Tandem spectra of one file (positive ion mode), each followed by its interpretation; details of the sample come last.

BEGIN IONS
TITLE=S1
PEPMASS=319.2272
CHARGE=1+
97.0650 8 C6H9O+
107.0857 10 C8H11+
109.1014 6 C8H13+
121.1013 6
147.1170 5 C11H15+
233.1540 10 C15H21O2+
261.1854 100 C17H25O2+
301.2168 10 C20H29O2+
319.2274 13 C20H31O3+ precursor
END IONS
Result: Composition C20H31O3+; not identified further. Confidence 1.00. RT 9.7 min.

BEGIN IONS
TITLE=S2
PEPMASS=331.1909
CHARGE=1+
93.0700 14 C7H9+
95.0858 16 C7H11+
105.0700 12 C8H9+
107.0856 18 C8H11+
109.0651 11 C7H9O+
109.1014 14 C8H13+
119.0859 13 C9H11+
121.1015 16
133.1013 16
135.0806 12
145.1013 13
149.0965 12 C10H13O+
151.0757 13 C9H11O2+
157.1015 15 C12H13+
159.1170 17 C12H15+
161.0968 12 C11H13O+
171.1172 11 C13H15+
183.1167 11 C14H15+
185.1330 11 C14H17+
187.1120 11 C13H15O+
197.1328 17 C15H17+
201.1275 10 C14H17O+
211.1128 10 C15H15O+
211.1483 11 C16H19+
225.1289 10
229.1231 10 C15H17O2+
239.1436 34 C17H19O+
253.1590 14 C18H21O+
271.1698 30 C18H23O2+
275.1287 14 C16H19O4+
281.1538 14 C19H21O2+
285.1830 19
299.1645 18 C19H23O3+
313.1803 33 C20H25O3+
313.2171 12
331.1907 100 C20H27O4+ precursor
END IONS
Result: Composition C20H27O4+; not identified further. Confidence 1.00. RT 9.7 min.

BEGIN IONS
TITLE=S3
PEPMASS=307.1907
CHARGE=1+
81.0703 54 C6H9+
93.0701 51 C7H9+
95.0857 64 C7H11+
105.0701 50 C8H9+
107.0857 84 C8H11+
109.0649 49 C7H9O+
109.1014 71 C8H13+
119.0857 78 C9H11+
121.1015 60
123.0806 43 C8H11O+
123.1170 40 C9H15+
131.0858 36 C10H11+
133.1014 67
135.0805 60
137.0964 38 C9H13O+
145.1015 75
147.1171 38 C11H15+
149.0967 50 C10H13O+
159.1170 71 C12H15+
161.0965 41 C11H13O+
173.0962 40 C12H13O+
173.1327 58 C13H17+
187.1121 54 C13H15O+
205.1224 65 C13H17O2+
215.1075 38
215.1434 46 C15H19O+
219.1387 39 C14H19O2+
229.1585 49 C16H21O+
247.1698 54 C16H23O2+
257.1547 36 C17H21O2+
261.1859 62 C17H25O2+
271.1698 67 C18H23O2+
275.1646 69 C17H23O3+
289.1801 94 C18H25O3+
289.2164 41
307.1908 100 C18H27O4+ precursor
END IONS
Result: Composition C18H27O4+; not identified further. Confidence 1.00. RT 9.8 min.

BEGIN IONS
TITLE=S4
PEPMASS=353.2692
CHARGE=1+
81.0702 32 C6H9+
93.0701 32 C7H9+
95.0857 47 C7H11+
105.0701 34 C8H9+
107.0857 51 C8H11+
109.1015 55 C8H13+
119.0857 59 C9H11+
121.1014 41
131.0860 30 C10H11+
133.1013 43
135.1171 23 C10H15+
143.0856 20 C11H11+
145.1014 49
147.1170 25 C11H15+
157.1016 36 C12H13+
159.1171 41 C12H15+
161.1329 35 C12H17+
169.1010 19 C13H13+
171.1174 23 C13H15+
173.1329 50 C13H17+
175.1483 39 C13H19+
185.1329 37 C14H17+
187.1484 53 C14H19+
191.1430 30 C13H19O+
193.1595 19 C13H21O+
197.1328 24
199.1483 49
201.1637 28
203.1438 23
211.1487 23
217.1594 23
269.2269 28 C20H29+
287.2374 100 C20H31O+
299.2371 55 C21H31O+
317.2477 66 C21H33O2+
335.2596 29
END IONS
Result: Ion C21H37O4+, likely [M+H]+ of C21H36O4; structure open. Confidence 0.95. RT 9.8 min.

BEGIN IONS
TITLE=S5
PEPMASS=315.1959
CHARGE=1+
95.0492 4 C6H7O+
95.0857 4 C7H11+
105.0337 24 C7H5O+
107.0857 5 C8H11+
109.1015 4 C8H13+
149.0600 100 C9H9O2+
195.1169 4 C15H15+
223.1124 5
241.1228 4 C16H17O2+
255.1389 4 C17H19O2+
269.1905 5 C19H25O+
283.1338 4
297.1844 11 C20H25O2+
315.1959 24 C20H27O3+ precursor
END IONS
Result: Composition C20H27O3+; not identified further. Confidence 1.00. RT 9.8 min.

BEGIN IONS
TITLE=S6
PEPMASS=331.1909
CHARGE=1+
81.0701 20 C6H9+
93.0701 16 C7H9+
95.0857 21 C7H11+
105.0701 19 C8H9+
107.0856 25 C8H11+
109.0651 21 C7H9O+
109.1014 21 C8H13+
111.0443 28 C6H7O2+
119.0856 21 C9H11+
121.1012 21
131.0857 18 C10H11+
133.0650 16 C9H9O+
133.1014 49
135.0806 30
141.0916 14 C8H13O2+
145.1014 22
149.0963 23 C10H13O+
157.1012 19 C12H13+
159.1169 17 C12H15+
161.0965 30 C11H13O+
171.1171 17 C13H15+
173.0963 15 C12H13O+
177.0914 21 C11H13O2+
197.1327 20 C15H17+
201.1279 20 C14H17O+
203.1071 16 C13H15O2+
213.0682 29
239.1438 24 C17H19O+
253.1594 17 C18H21O+
257.1538 65 C17H21O2+
271.1696 25 C18H23O2+
285.1855 21 C19H25O2+
299.1648 24 C19H23O3+
313.1804 48 C20H25O3+
313.2162 14
331.1904 100 C20H27O4+ precursor
END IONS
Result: Composition C20H27O4+; not identified further. Confidence 1.00. RT 9.9 min.

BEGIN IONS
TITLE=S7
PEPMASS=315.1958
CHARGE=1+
81.0702 7 C6H9+
83.0858 8 C6H11+
93.0700 8 C7H9+
95.0857 10 C7H11+
97.1013 6 C7H13+
105.0701 9 C8H9+
107.0857 20 C8H11+
109.1014 7 C8H13+
111.0443 6 C6H7O2+
119.0857 10 C9H11+
121.1013 11
131.0858 6 C10H11+
133.1015 9
135.0806 11
143.0858 6 C11H11+
145.1015 10
149.0599 12 C9H9O2+
151.0757 15 C9H11O2+
157.1014 12 C12H13+
159.1172 9 C12H15+
161.0962 6 C11H13O+
171.1170 8 C13H15+
173.0964 6 C12H13O+
173.1326 8 C13H17+
185.0963 21 C13H13O+
191.1432 13 C13H19O+
195.1170 7 C15H15+
199.1120 10 C14H15O+
213.1283 7 C15H17O+
231.1024 9 C14H15O3+
255.1380 6 C17H19O2+
255.1750 12 C18H23O+
269.1902 11 C19H25O+
283.1693 6 C19H23O2+
297.1850 19 C20H25O2+
315.1955 100 C20H27O3+ precursor
END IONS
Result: Composition C20H27O3+; not identified further. Confidence 1.00. RT 9.9 min.

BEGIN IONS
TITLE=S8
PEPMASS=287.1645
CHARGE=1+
81.0702 10 C6H9+
93.0702 8 C7H9+
95.0492 8 C6H7O+
95.0858 8 C7H11+
97.0648 8 C6H9O+
105.0698 8 C8H9+
107.0857 10 C8H11+
109.0649 9 C7H9O+
109.1014 8 C8H13+
119.0856 16 C9H11+
121.0650 12 C8H9O+
121.1013 10
131.0854 8 C10H11+
133.1013 13
145.1015 10
147.0806 100 C10H11O+
149.0601 9 C9H9O2+
149.0963 8 C10H13O+
157.1013 12 C12H13+
159.1173 11 C12H15+
171.1171 15 C13H15+
173.1330 8 C13H17+
183.1171 22 C14H15+
185.1328 9 C14H17+
199.1118 9 C14H15O+
199.1483 14 C15H19+
201.1277 13 C14H17O+
213.1278 10 C15H17O+
223.1487 11 C17H19+
227.1429 19 C16H19O+
229.1228 8 C15H17O2+
241.1588 24 C17H21O+
245.1541 10 C16H21O2+
269.1537 18 C18H21O2+
269.1902 14
287.1643 67 C18H23O3+ precursor
END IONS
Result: Composition C18H23O3+; not identified further. Confidence 1.00. RT 9.9 min.

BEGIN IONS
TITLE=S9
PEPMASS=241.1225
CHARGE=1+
85.0286 6 C4H5O2+
135.0441 4 C8H7O2+
141.0911 14 C8H13O2+
153.0912 12 C9H13O2+
171.1170 4 C13H15+
181.1014 4 C14H13+
185.1175 17
197.0963 10 C14H13O+
198.1042 19 C14H14O+•
199.1120 100 C14H15O+
213.1277 23 C15H17O+
226.0992 9
241.1227 57 C16H17O2+ precursor
END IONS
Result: Composition C16H17O2+; not identified further. Confidence 1.00. RT 9.9 min.

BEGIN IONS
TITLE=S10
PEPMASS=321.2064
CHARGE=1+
81.0702 11 C6H9+
93.0700 8 C7H9+
95.0856 14 C7H11+
97.0286 25 C5H5O2+
105.0700 7 C8H9+
107.0858 10 C8H11+
109.1012 12 C8H13+
119.0857 10 C9H11+
121.1013 11
123.0807 6 C8H11O+
123.1169 6 C9H15+
133.1013 8
135.0808 9
135.1170 6 C10H15+
137.0963 5 C9H13O+
145.1012 8
147.1172 8 C11H15+
149.0962 9 C10H13O+
157.1013 6 C12H13+
159.1171 7 C12H15+
161.0964 6 C11H13O+
163.1118 9 C11H15O+
173.1328 7 C13H17+
175.1119 6 C12H15O+
175.1478 6 C13H19+
177.1277 8 C12H17O+
191.1433 41 C13H19O+
193.1585 6 C13H21O+
219.1383 89 C14H19O2+
243.1750 8 C17H23O+
261.1861 7 C17H25O2+
271.1684 8
289.1800 19 C18H25O3+
303.1945 12
303.2306 7
321.2057 100 C19H29O4+ precursor
END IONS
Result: Composition C19H29O4+; not identified further. Confidence 1.00. RT 9.9 min.

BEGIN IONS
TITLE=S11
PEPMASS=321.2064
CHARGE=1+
95.0855 4 C7H11+
97.0285 25 C5H5O2+
107.0856 4 C8H11+
109.1012 5 C8H13+
121.1013 6
123.0807 4 C8H11O+
133.1012 4
135.0806 5
135.1168 5 C10H15+
163.1118 5 C11H15O+
175.1485 4 C13H19+
177.1275 6 C12H17O+
191.1431 39 C13H19O+
193.1586 4 C13H21O+
219.1382 94 C14H19O2+
285.1130 7
289.1801 16 C18H25O3+
303.1959 4 C19H27O3+
303.2325 4
321.2065 100 C19H29O4+ precursor
END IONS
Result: Composition C19H29O4+; not identified further. Confidence 1.00. RT 10.0 min.

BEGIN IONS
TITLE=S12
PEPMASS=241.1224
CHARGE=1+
81.0338 6 C5H5O+
119.0857 18 C9H11+
129.0700 6 C10H9+
133.0648 5 C9H9O+
143.0857 9 C11H11+
145.1013 8
153.0697 5 C12H9+
155.0857 13 C12H11+
156.0936 6
157.1014 9 C12H13+
165.0700 9 C13H9+
166.0779 8
170.0730 10
171.0806 37 C12H11O+
171.1170 15 C13H15+
181.1013 15 C14H13+
183.0807 29 C13H11O+
184.0885 9
195.1172 5 C15H15+
197.1330 5 C15H17+
198.1042 36 C14H14O+•
199.0757 10 C13H11O2+
199.1119 100 C14H15O+
213.1277 65 C15H17O+
223.1139 5
223.1490 5
241.1225 90 C16H17O2+ precursor
END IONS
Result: Composition C16H17O2+; not identified further. Confidence 1.00. RT 10.1 min.

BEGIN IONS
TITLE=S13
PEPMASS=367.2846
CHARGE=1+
81.0702 22 C6H9+
85.1014 100 C6H13+
93.0701 20 C7H9+
95.0856 35 C7H11+
105.0700 22 C8H9+
107.0856 36 C8H11+
109.1013 35 C8H13+
111.0805 14 C7H11O+
119.0858 32 C9H11+
121.1013 28
123.0806 16 C8H11O+
131.0858 16 C10H11+
133.1013 30
135.0805 25
135.1170 17 C10H15+
137.0961 14 C9H13O+
145.1014 25
147.1170 16 C11H15+
157.1018 20 C12H13+
159.1172 24 C12H15+
173.1326 23 C13H17+
175.1483 26 C13H19+
185.1327 20 C14H17+
187.1483 29 C14H19+
197.1331 20 C15H17+
199.1483 20 C15H19+
201.1638 14 C15H21+
215.1433 46
247.1698 17
267.1747 18
299.2013 29
301.2526 42 C21H33O+
313.2529 26 C22H33O+
317.2119 16
331.2268 49
331.2641 25 C22H35O2+
END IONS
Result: Ion C22H39O4+, likely [M+H]+ of C22H38O4; structure open. Confidence 0.91. RT 10.1 min.

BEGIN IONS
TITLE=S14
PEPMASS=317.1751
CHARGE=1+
81.0701 28 C6H9+
93.0701 26 C7H9+
95.0857 33 C7H11+
105.0700 23 C8H9+
107.0857 40 C8H11+
109.0650 21 C7H9O+
109.1015 29 C8H13+
119.0857 28 C9H11+
121.1014 27
123.1170 19 C9H15+
131.0856 23 C10H11+
133.0651 22 C9H9O+
133.1013 26
135.0805 42
143.0858 20 C11H11+
145.1015 32
149.0960 26 C10H13O+
157.1015 24 C12H13+
159.1171 33 C12H15+
161.0963 35 C11H13O+
169.1011 20 C13H13+
175.1121 19 C12H15O+
187.1122 19 C13H15O+
191.1071 19 C12H15O2+
197.1334 20 C15H17+
201.1279 21 C14H17O+
203.1066 24 C13H15O2+
229.1592 28 C16H21O+
239.1433 22 C17H19O+
257.1540 100 C17H21O2+
257.1896 22
271.2059 24
285.1473 53
299.1649 20 C19H23O3+
299.2009 64
317.1748 91 C19H25O4+ precursor
END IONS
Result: Composition C19H25O4+; not identified further. Confidence 1.00. RT 10.1 min.

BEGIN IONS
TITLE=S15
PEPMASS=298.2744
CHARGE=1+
81.0701 67 C6H9+
83.0858 69 C6H11+
85.0650 12 C5H9O+
93.0700 12 C7H9+
95.0857 100 C7H11+
97.1013 81 C7H13+
99.0805 6 C6H11O+
107.0857 18 C8H11+
109.1014 81 C8H13+
111.1170 33 C8H15+
119.0858 8 C9H11+
121.1014 17
123.1170 38 C9H15+
125.1328 9 C9H17+
133.1013 11
135.1170 21 C10H15+
137.1327 18 C10H17+
147.1172 12 C11H15+
149.1327 23 C11H17+
151.1485 9 C11H19+
161.1328 10 C12H17+
163.0761 9
163.1484 18 C12H19+
165.1279 6
165.1641 7 C12H21+
175.1484 13
179.1433 7
179.1795 6 C13H23+
189.1649 7
193.1587 6
235.2424 18 C17H31+
245.2267 22 C18H29+
253.2522 10 C17H33O+
263.2372 43 C18H31O+
281.2476 22 C18H33O2+
298.2744 32 C18H36NO2+ precursor
END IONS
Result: Composition C18H36NO2+; not identified further. Likely class: Fatty Acyls. Confidence 1.00. RT 10.2 min.

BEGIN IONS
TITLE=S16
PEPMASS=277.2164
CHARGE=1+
81.0702 12 C6H9+
83.0493 8 C5H7O+
93.0701 8 C7H9+
95.0856 28 C7H11+
99.0807 8 C6H11O+
105.0702 12 C8H9+
107.0857 13 C8H11+
109.0650 6 C7H9O+
109.1014 14 C8H13+
119.0859 13 C9H11+
121.1014 100
123.0810 6 C8H11O+
123.1170 32 C9H15+
133.1012 12
135.0806 7
139.1120 46 C9H15O+
145.1012 7
147.1170 31 C11H15+
151.1121 25 C10H15O+
157.1012 7
161.0964 10 C11H13O+
161.1326 10 C12H17+
171.1168 9
175.1124 7 C12H15O+
175.1481 8 C13H19+
177.1644 7 C13H21+
185.1330 11
199.1480 8 C15H19+
203.1442 11 C14H19O+
217.1592 75 C15H21O+
235.0896 8
245.1170 7
245.1542 15
259.1703 15
259.2060 56 C18H27O+
277.2166 45 C18H29O2+ precursor
END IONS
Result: Composition C18H29O2+; not identified further. Possibly formed in the source. Confidence 1.00. RT 10.2 min.

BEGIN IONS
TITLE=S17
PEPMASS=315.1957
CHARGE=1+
81.0702 16 C6H9+
93.0702 15 C7H9+
95.0856 22 C7H11+
105.0702 13 C8H9+
107.0856 20 C8H11+
109.0652 16 C7H9O+
109.1015 18 C8H13+
119.0857 20 C9H11+
121.1012 18
131.0858 11 C10H11+
133.1015 15
135.0806 14
145.1015 20
147.1167 11 C11H15+
149.0961 11 C10H13O+
151.0758 11 C9H11O2+
157.1015 17 C12H13+
159.1173 19 C12H15+
163.1116 11 C11H15O+
171.1170 15 C13H15+
173.0970 12 C12H13O+
173.1331 13 C13H17+
195.1176 11 C15H15+
199.1122 12 C14H15O+
201.1274 12 C14H17O+
209.1325 11 C16H17+
213.1271 11 C15H17O+
223.1487 11 C17H19+
237.1639 12 C18H21+
241.1227 10 C16H17O2+
255.1377 14 C17H19O2+
255.1754 23 C18H23O+
283.1343 13
283.1700 30 C19H23O2+
297.1853 32 C20H25O2+
315.1957 100 C20H27O3+ precursor
END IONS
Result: Composition C20H27O3+; not identified further. Confidence 1.00. RT 10.2 min.

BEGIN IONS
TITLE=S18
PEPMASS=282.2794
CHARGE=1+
79.0544 15
81.0701 55 C6H9+
83.0858 82 C6H11+
85.1015 16 C6H13+
86.0604 11 C4H8NO+
91.8907 11
93.0701 25 C7H9+
95.0857 60 C7H11+
97.0650 27 C6H9O+
97.1013 100 C7H13+
100.0759 31 C5H10NO+
107.0857 30 C8H11+
109.1014 56 C8H13+
111.0807 29 C7H11O+
111.1169 40 C8H15+
114.0916 34 C6H12NO+
121.1014 49
123.1171 27 C9H15+
125.0963 18 C8H13O+
125.1326 10 C9H17+
128.1073 17 C7H14NO+
133.1013 31
134.1046 14
135.1169 62 C10H15+
137.1328 18 C10H17+
142.1229 15 C8H16NO+
149.1327 40 C11H17+
151.1479 9 C11H19+
153.1271 11 C10H17O+
163.1484 19
177.1648 14
190.1225 13
226.2166 9 C14H28NO+
237.1849 12
247.2426 98 C18H31+
265.2525 74 C18H33O+
END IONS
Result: C18H35NO, [M+H]+: FA 18:1 amide or an isomer (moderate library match). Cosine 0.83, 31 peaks. RT 10.4 min.

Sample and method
Source given for the study: Ocean Environmental Samples
Instrument: Q Exactive
Run details: method: Q Exactive
Data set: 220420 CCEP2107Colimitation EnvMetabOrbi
Tags: Ocean
Repository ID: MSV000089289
